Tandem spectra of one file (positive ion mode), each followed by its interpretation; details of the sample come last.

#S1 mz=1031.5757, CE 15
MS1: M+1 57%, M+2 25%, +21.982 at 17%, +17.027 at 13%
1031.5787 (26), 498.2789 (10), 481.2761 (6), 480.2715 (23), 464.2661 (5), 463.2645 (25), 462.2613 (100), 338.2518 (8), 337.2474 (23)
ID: Composition C52H91N2O14S2+; not identified further. Likely class: Steroids and steroid derivatives. (p = 1.00). It comes off at 513 s.
Ranked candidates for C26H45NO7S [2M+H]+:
Taurocholic acid, CC(CCC(=O)NCCS(=O)(=O)O)C1CCC2C3C(O)CC4CC(O)CCC4(C)C3CC(O)C12C (30%)
CC1CC(O)CC2CC(O)C3C(CC(O)C4(C)C(C(C)CCC(=O)NCCS(=O)(=O)O)CCC34)C12 (3%)
none of these (67%)

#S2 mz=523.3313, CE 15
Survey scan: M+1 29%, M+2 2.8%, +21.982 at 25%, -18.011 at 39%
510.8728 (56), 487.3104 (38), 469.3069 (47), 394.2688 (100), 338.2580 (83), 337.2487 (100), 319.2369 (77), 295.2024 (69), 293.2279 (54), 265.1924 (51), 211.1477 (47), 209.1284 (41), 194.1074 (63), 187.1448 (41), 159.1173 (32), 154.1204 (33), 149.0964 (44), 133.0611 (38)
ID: No annotation. It comes off at 548 s.

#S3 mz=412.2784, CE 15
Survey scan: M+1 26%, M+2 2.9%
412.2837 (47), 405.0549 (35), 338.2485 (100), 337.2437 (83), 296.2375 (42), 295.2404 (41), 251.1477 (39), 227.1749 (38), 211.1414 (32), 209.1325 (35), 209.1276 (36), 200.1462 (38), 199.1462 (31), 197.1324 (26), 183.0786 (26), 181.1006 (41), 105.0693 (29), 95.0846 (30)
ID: Composition C26H38NO3+; not identified further. Possibly formed in the source. (p = 0.98). It comes off at 583 s.
Annotated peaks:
m/z 412.2837 C26H38NO3+ precursor
m/z 338.2485 C23H32NO+ (loss of C3H6O2)
m/z 296.2375 C21H30N+ (loss of C5H8O3)
m/z 295.2404 C22H31+ (loss of C4H7NO3)
m/z 209.1325 C16H17+
m/z 199.1462 C15H19+
m/z 197.1324 C15H17+
m/z 183.0786 C13H11O+
m/z 181.1006 C14H13+
m/z 105.0693 C8H9+
m/z 95.0846 C7H11+

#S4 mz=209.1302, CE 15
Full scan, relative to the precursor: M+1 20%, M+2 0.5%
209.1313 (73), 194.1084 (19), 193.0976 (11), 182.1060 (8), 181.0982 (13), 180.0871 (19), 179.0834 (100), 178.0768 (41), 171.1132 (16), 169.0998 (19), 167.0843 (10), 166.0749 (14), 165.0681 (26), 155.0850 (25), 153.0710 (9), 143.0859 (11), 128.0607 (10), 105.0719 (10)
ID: Composition C16H17+; not identified further. Possibly formed in the source. (p = 0.95). It comes off at 589 s.
Annotated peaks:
m/z 209.1313 C16H17+ precursor
m/z 179.0834 C14H11+ (loss of C2H6)
m/z 169.0998 C13H13+ (loss of C3H4)
m/z 167.0843 C13H11+ (loss of C3H6)
m/z 165.0681 C13H9+ (loss of C3H8)
m/z 155.0850 C12H11+ (loss of C4H6)
m/z 153.0710 C12H9+ (loss of C4H8)
m/z 143.0859 C11H11+ (loss of C5H6)

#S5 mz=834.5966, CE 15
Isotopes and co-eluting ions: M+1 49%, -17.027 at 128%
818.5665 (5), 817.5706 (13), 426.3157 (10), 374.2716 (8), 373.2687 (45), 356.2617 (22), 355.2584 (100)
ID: Composition C48H84NO10+; not identified further. Likely class: Steroids and steroid derivatives. (p = 0.97). It comes off at 715 s.
Annotated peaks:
m/z 818.5665 C47H80NO10+ (loss of CH4)
m/z 817.5706 C48H81O10+ (loss of NH3)
m/z 373.2687 C24H37O3+
m/z 355.2584 C24H35O2+

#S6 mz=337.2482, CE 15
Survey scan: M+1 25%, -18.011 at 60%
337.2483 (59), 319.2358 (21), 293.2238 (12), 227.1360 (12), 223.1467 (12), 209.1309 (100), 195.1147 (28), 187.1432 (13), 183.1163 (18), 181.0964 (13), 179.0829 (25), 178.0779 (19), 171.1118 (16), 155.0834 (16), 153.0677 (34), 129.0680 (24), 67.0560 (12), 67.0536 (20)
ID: C19H33N2O3+ fits the precursor and fragments; [M+H]+ of C19H32N2O3. Structure not assigned. It comes off at 715 s.
Annotated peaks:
m/z 337.2483 C19H33N2O3+ precursor
m/z 319.2358 C19H31N2O2+ (loss of H2O)
m/z 293.2238 C17H29N2O2+ (loss of C2H4O)
m/z 227.1360 C11H19N2O3+ (loss of C8H14)
m/z 223.1467 C17H19+ (loss of C2H14N2O3)
m/z 209.1309 C16H17+ (loss of C3H16N2O3)
m/z 187.1432 C9H19N2O2+ (loss of C10H14O)
m/z 183.1163 C14H15+ (loss of C5H18N2O3)
m/z 181.0964 C9H13N2O2+ (loss of C10H20O)
m/z 171.1118 C8H15N2O2+ (loss of C11H18O)
m/z 155.0834 C12H11+ (loss of C7H22N2O3)
m/z 153.0677 C12H9+ (loss of C7H24N2O3)
m/z 129.0680 C10H9+
m/z 67.0536 C5H7+

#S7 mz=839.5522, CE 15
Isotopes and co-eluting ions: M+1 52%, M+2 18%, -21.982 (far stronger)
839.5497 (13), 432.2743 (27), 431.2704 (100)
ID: Composition C48H80NaO10+; not identified further. Likely class: Steroids and steroid derivatives. (p = 1.00). It comes off at 717 s.

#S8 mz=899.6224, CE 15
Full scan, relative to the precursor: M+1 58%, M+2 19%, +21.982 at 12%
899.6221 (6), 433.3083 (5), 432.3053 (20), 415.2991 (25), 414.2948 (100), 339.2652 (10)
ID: Composition C52H87N2O10+; not identified further. (p = 1.00). It comes off at 738 s.
Ranked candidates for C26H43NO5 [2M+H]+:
glycodeoxycholic acid, CC(CCC(=O)NCC(=O)O)C1CCC2C3CCC4CC(O)CCC4(C)C3CC(O)C12C (30%)
Glycoursodeoxycholic acid, CC(CCC(=O)NCC(=O)O)C1CCC2C3C(O)CC4CC(O)CCC4(C)C3CCC12C (29%)
Glycohyodeoxycholic acid, CC(CCC(=O)NCC(=O)O)C1CCC2C3CC(O)C4CC(O)CCC4(C)C3CCC12C (4%)
none of these (37%)

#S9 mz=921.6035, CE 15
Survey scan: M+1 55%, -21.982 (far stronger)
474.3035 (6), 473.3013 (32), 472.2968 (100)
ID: Composition C52H86N2NaO10+; not identified further. Likely class: Steroids and steroid derivatives. (p = 0.99). It comes off at 740 s.

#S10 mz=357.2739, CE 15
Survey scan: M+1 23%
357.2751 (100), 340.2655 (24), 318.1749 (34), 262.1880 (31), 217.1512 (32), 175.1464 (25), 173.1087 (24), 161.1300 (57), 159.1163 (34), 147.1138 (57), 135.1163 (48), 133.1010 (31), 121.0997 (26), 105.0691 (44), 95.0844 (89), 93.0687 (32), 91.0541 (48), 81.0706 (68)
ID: Composition C24H37O2+; not identified further. Possibly formed in the source. (p = 0.98). It comes off at 908 s.
Annotated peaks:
m/z 357.2751 C24H37O2+ precursor
m/z 175.1464 C13H19+ (loss of C11H18O2)
m/z 161.1300 C12H17+ (loss of C12H20O2)
m/z 159.1163 C12H15+ (loss of C12H22O2)
m/z 135.1163 C10H15+
m/z 133.1010 C10H13+
m/z 121.0997 C9H13+
m/z 105.0691 C8H9+
m/z 95.0844 C7H11+
m/z 93.0687 C7H9+
m/z 91.0541 C7H7+
m/z 81.0706 C6H9+

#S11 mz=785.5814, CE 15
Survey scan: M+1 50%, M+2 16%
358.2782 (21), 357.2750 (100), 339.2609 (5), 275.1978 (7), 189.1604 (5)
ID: Composition C48H81O8+; not identified further. Likely class: Steroids and steroid derivatives. (p = 1.00). It comes off at 910 s.
Annotated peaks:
m/z 357.2750 C24H37O2+
m/z 275.1978 C18H27O2+
Ranked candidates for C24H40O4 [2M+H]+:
Hyodeoxycholic acid, CC(CCC(=O)O)C1CCC2C3CC(O)C4CC(O)CCC4(C)C3CCC12C (30%)
ChenoDeoxyCholic acid, CC(CCC(=O)O)C1CCC2C3C(O)CC4CC(O)CCC4(C)C3CCC12C (12%)
CC(CCC(=O)O)C1CCC2C3CCC4CC(O)CCC4(C)C3C(O)CC12C (4%)
none of these (54%)

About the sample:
Acquired on: Waters SYNAPT G2-S
